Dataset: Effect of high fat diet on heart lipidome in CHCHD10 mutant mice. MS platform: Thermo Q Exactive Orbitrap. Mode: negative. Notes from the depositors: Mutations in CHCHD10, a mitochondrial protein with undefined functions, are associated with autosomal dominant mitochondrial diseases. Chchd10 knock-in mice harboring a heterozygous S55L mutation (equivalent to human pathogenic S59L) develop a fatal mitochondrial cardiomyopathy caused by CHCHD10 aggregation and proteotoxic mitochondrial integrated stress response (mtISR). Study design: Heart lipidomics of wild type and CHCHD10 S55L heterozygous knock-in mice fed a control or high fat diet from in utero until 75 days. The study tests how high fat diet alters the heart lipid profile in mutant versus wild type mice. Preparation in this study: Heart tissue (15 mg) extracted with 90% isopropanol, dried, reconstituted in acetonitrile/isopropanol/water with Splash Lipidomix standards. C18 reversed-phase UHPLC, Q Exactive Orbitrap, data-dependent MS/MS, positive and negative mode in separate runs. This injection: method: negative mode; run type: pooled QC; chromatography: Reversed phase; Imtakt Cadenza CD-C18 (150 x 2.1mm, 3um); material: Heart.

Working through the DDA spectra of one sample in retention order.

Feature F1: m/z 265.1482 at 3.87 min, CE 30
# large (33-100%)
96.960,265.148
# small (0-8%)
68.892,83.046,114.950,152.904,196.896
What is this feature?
Dodecyl sulfate, CCCCCCCCCCCCOS(=O)(=O)O or a close isomer (C12H26O4S, [M-H]-). Likely class: Organic sulfuric acids and derivatives. (p = 0.90).
Annotated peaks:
265.148 C12H25O4S- precursor
96.960 HO4S- (loss of C12H24)
Ranked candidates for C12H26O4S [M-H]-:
0.90 Dodecyl sulfate, CCCCCCCCCCCCOS(=O)(=O)O
0.10 not listed

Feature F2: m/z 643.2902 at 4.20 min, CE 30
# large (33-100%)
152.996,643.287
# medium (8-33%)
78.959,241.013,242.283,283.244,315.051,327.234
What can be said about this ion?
[M-H]- of LPI 22:6, C31H49O12P (rule-based lipid annotation). The chain is known only by its carbons and double bonds.
Annotated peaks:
643.287 C31H48O12P- precursor
327.234 C22H31O2-
315.051 C16H11O7-
283.244 C21H31-
152.996 C3H6O5P-
78.959 O3P-

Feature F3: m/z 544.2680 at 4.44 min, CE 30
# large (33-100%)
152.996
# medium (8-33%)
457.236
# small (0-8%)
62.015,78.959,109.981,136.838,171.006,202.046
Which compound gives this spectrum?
Lipid LPS 20:4 (C26H44NO9P, [M-H]-); chains and positions are not fixed. (p = 0.94).
Annotated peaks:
457.236 C23H38O7P- (loss of C3H5NO2)
152.996 C3H6O5P-
78.959 O3P-

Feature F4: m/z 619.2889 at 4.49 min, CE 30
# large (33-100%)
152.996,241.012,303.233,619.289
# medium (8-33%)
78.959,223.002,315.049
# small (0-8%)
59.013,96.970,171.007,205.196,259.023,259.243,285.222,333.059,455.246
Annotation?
lysophosphatidylinositol; LPI 20:4; C29H49O12P; [M-H]-.
Annotated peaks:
619.289 C29H48O12P- precursor
315.049 C9H16O10P-
303.233 C20H31O2-
259.243 C19H31-
259.023 C6H12O9P-
241.012 C6H10O8P-
223.002 C6H8O7P-
152.996 C3H6O5P-
96.970 H2O4P-
78.959 O3P-
59.013 C2H3O2-

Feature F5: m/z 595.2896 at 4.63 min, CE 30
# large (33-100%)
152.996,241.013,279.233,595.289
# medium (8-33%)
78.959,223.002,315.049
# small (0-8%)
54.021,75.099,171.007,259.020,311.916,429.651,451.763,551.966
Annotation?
LPI 18:2, C27H49O12P, [M-H]-; lysophosphatidylinositol by its class-specific fragments.
Annotated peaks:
595.289 C27H48O12P- precursor
315.049 C9H16O10P-
279.233 C18H31O2-
241.013 C6H10O8P-
223.002 C6H8O7P-
152.996 C3H6O5P-
78.959 O3P-

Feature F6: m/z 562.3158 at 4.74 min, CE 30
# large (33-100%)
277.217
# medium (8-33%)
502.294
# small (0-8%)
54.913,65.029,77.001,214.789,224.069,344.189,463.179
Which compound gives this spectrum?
[M+HCOO]- of LPC 18:3, C26H48NO7P (rule-based lipid annotation).
Annotated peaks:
502.294 C25H45NO7P- (loss of C2H4O2)
277.217 C18H29O2-
224.069 C7H15NO5P-

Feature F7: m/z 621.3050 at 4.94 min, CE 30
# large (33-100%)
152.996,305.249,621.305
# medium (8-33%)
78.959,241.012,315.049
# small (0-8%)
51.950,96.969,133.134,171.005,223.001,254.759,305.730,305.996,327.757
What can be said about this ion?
[M-H]- of LPI 20:3, C29H51O12P (rule-based lipid annotation).
Annotated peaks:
621.305 C29H50O12P- precursor
315.049 C9H16O10P-
305.249 C20H33O2-
241.012 C6H10O8P-
223.001 C6H8O7P-
152.996 C3H6O5P-
96.969 H2O4P-
78.959 O3P-

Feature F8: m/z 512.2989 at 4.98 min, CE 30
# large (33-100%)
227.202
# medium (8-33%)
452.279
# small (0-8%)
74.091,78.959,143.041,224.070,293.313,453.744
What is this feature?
[M+HCOO]- of LPC 14:0, C22H46NO7P (rule-based lipid annotation).
Annotated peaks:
452.279 C21H43NO7P- (loss of C2H4O2)
227.202 C14H27O2-
224.070 C7H15NO5P-

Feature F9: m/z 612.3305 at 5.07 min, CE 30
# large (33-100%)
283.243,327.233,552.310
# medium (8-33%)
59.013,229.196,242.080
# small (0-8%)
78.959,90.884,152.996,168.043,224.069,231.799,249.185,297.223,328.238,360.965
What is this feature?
lysophosphatidylcholine; LPC 22:6; C30H50NO7P; [M+HCOO]-.
Annotated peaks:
552.310 C29H47NO7P- (loss of C2H4O2)
327.233 C22H31O2-
283.243 C21H31-
242.080 C7H17NO6P-
229.196 C17H25-
168.043 C4H11NO4P-
78.959 O3P-
59.013 C2H3O2-

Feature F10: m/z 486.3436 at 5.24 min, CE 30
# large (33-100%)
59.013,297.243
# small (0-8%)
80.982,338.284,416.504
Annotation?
The ion is C26H48NO7-. (p = 0.91).
Annotated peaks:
297.243 C18H33O3- (loss of C8H15NO4)
59.013 C2H3O2-

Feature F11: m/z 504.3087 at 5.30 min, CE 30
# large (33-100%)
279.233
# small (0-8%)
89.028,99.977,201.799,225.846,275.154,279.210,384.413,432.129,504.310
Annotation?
The ion is C25H47NO7P-. This ion alone may not settle the call. (p = 0.96).
Annotated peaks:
504.310 C25H47NO7P- precursor
279.233 C18H31O2-

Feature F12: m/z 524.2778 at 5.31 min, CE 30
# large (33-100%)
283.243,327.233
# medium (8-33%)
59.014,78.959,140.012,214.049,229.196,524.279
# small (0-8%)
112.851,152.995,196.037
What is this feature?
Lipid: LPE 22:6 (C27H44NO7P, [M-H]-).
Annotated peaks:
524.279 C27H43NO7P- precursor
327.233 C22H31O2- (loss of C5H12NO5P)
283.243 C21H31-
229.196 C17H25-
214.049 C5H13NO6P-
140.012 C2H7NO4P-
78.959 O3P-
59.014 C2H3O2-

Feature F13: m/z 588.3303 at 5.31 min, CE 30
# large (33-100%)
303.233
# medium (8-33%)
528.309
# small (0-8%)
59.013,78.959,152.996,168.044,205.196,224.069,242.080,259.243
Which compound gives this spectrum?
[M+HCOO]- of LPC 20:4, C28H50NO7P (rule-based lipid annotation).
Annotated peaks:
528.309 C27H47NO7P- (loss of C2H4O2)
303.233 C20H31O2-
259.243 C19H31-
242.080 C7H17NO6P-

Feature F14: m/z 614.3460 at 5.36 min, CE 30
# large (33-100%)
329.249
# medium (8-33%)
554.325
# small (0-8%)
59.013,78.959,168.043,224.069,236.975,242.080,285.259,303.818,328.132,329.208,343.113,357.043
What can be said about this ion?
LPC 22:5, C30H52NO7P, [M+HCOO]-; lysophosphatidylcholine by its class-specific fragments.
Annotated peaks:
554.325 C29H49NO7P- (loss of C2H4O2)
329.249 C22H33O2-
285.259 C21H33-
242.080 C7H17NO6P-

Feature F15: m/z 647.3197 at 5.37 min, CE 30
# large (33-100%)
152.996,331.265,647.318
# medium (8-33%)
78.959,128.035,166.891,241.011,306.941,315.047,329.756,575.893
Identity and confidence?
[M-H]- of LPI 22:4, C31H53O12P (rule-based lipid annotation).
Annotated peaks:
647.318 C31H52O12P- precursor
331.265 C22H35O2-
152.996 C3H6O5P-
78.959 O3P-

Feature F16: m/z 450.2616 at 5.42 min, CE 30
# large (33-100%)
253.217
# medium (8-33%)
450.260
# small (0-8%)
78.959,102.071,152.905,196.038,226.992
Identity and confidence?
[M-H]- of LPE 16:1, C21H42NO7P (rule-based lipid annotation).
Annotated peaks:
450.260 C21H41NO7P- precursor
253.217 C16H29O2- (loss of C5H12NO5P)
196.038 C5H11NO5P-

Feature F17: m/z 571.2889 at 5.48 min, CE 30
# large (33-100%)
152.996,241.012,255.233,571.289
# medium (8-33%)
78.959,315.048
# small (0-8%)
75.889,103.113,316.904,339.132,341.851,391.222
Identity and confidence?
[M-H]- of LPI 16:0, C25H49O12P (rule-based lipid annotation). Branching and the place of the chain on the backbone are not determined.
Annotated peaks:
571.289 C25H48O12P- precursor
315.048 C9H16O10P-
255.233 C16H31O2-
241.012 C6H10O8P-
152.996 C3H6O5P-
78.959 O3P-

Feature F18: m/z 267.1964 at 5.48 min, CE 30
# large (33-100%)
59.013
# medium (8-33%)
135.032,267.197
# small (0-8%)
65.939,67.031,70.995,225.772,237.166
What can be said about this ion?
The ion is C16H27O3-. (p = 0.96).
Annotated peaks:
267.197 C16H27O3- precursor
59.013 C2H3O2-

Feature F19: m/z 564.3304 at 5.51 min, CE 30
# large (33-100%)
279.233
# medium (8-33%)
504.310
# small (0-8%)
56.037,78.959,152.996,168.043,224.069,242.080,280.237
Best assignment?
LPC 18:2, C26H50NO7P, [M+HCOO]-; lysophosphatidylcholine by its class-specific fragments.
Annotated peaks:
504.310 C25H47NO7P- (loss of C2H4O2)
279.233 C18H31O2-
224.069 C7H15NO5P-

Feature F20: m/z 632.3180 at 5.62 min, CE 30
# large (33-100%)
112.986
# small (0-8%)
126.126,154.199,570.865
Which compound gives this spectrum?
The ion is C28H52NNaO11P-. This ion alone may not settle the call. (p = 0.96).
Annotated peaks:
112.986 C2H2NaO4-
